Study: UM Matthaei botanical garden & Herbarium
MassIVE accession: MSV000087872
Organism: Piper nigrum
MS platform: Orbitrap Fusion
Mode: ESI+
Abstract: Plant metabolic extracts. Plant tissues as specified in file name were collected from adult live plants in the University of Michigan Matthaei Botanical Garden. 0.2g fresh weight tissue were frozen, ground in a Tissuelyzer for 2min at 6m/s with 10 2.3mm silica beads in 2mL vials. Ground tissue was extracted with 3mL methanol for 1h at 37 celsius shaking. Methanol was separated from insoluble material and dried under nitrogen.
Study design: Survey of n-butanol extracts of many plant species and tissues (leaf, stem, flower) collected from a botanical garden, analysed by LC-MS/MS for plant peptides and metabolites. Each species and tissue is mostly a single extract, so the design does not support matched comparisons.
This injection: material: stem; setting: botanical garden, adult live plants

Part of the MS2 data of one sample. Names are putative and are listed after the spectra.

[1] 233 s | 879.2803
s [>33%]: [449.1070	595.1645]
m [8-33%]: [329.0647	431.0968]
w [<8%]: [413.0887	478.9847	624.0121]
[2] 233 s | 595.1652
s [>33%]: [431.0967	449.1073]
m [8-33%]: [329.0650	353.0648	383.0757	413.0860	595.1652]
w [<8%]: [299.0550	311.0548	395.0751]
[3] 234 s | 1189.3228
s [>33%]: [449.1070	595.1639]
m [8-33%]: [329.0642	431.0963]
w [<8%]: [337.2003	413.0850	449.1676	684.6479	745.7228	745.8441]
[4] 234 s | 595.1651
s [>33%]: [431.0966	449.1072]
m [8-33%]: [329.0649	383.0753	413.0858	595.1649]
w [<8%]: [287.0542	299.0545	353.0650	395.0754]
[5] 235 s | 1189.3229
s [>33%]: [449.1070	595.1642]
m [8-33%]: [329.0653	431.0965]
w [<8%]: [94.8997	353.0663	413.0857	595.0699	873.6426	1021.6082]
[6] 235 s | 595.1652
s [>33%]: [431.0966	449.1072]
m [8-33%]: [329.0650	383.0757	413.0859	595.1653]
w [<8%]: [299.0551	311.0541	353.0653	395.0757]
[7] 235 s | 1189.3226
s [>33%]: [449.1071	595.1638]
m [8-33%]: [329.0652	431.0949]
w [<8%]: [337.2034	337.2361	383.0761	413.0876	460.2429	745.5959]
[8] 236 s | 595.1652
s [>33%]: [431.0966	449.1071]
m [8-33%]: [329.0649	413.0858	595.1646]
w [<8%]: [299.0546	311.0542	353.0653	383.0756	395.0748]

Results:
1 (879.2803): Not annotated.
2 (595.1652): Ion formula C27H31O15+; adduct and structure open.
Peak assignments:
m/z 299.0550 C16H11O6+
m/z 329.0650 C17H13O7+
m/z 353.0648 C19H13O7+
m/z 383.0757 C20H15O8+
m/z 413.0860 C21H17O9+
m/z 431.0967 C21H19O10+
m/z 449.1073 C21H21O11+
m/z 595.1652 precursor
3 (1189.3228): Ion formula C54H61O30+; adduct and structure open. Estimated probability 0.98.
Peak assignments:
m/z 329.0642 C17H13O7+
m/z 413.0850 C21H17O9+
m/z 431.0963 C21H19O10+
m/z 449.1070 C21H21O11+
m/z 449.1676 C19H29O12+
4 (595.1651): Ion formula C27H31O15+; adduct and structure open. Estimated probability 1.00.
Peak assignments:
m/z 299.0545 C16H11O6+
m/z 329.0649 C17H13O7+
m/z 353.0650 C19H13O7+
m/z 383.0753 C20H15O8+
m/z 413.0858 C21H17O9+
m/z 431.0966 C21H19O10+
m/z 449.1072 C21H21O11+
m/z 595.1649 precursor
5 (1189.3229): Ion formula C54H61O30+; adduct and structure open. Estimated probability 0.98.
Peak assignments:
m/z 329.0653 C17H13O7+
m/z 353.0663 C19H13O7+
m/z 413.0857 C21H17O9+
m/z 431.0965 C21H19O10+
m/z 449.1070 C21H21O11+
6 (595.1652): Ion formula C27H31O15+; adduct and structure open.
Peak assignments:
m/z 299.0551 C16H11O6+
m/z 329.0650 C17H13O7+
m/z 353.0653 C19H13O7+
m/z 383.0757 C20H15O8+
m/z 413.0859 C21H17O9+
m/z 431.0966 C21H19O10+
m/z 449.1072 C21H21O11+
m/z 595.1653 precursor
7 (1189.3226): Likely formula C27H30O15 ([2M+H]+, ion C54H61O30+). Another ion of the same compound would help confirm this. Estimated probability 0.93.
Peak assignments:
m/z 329.0652 C17H13O7+
m/z 337.2361 C20H33O4+
m/z 413.0876 C21H17O9+
m/z 449.1071 C21H21O11+
8 (595.1652): Ion formula C27H31O15+; adduct and structure open. Estimated probability 1.00.
Peak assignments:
m/z 299.0546 C16H11O6+
m/z 311.0542 C17H11O6+
m/z 329.0649 C17H13O7+
m/z 353.0653 C19H13O7+
m/z 383.0756 C20H15O8+
m/z 413.0858 C21H17O9+
m/z 431.0966 C21H19O10+
m/z 449.1071 C21H21O11+
m/z 595.1646 precursor
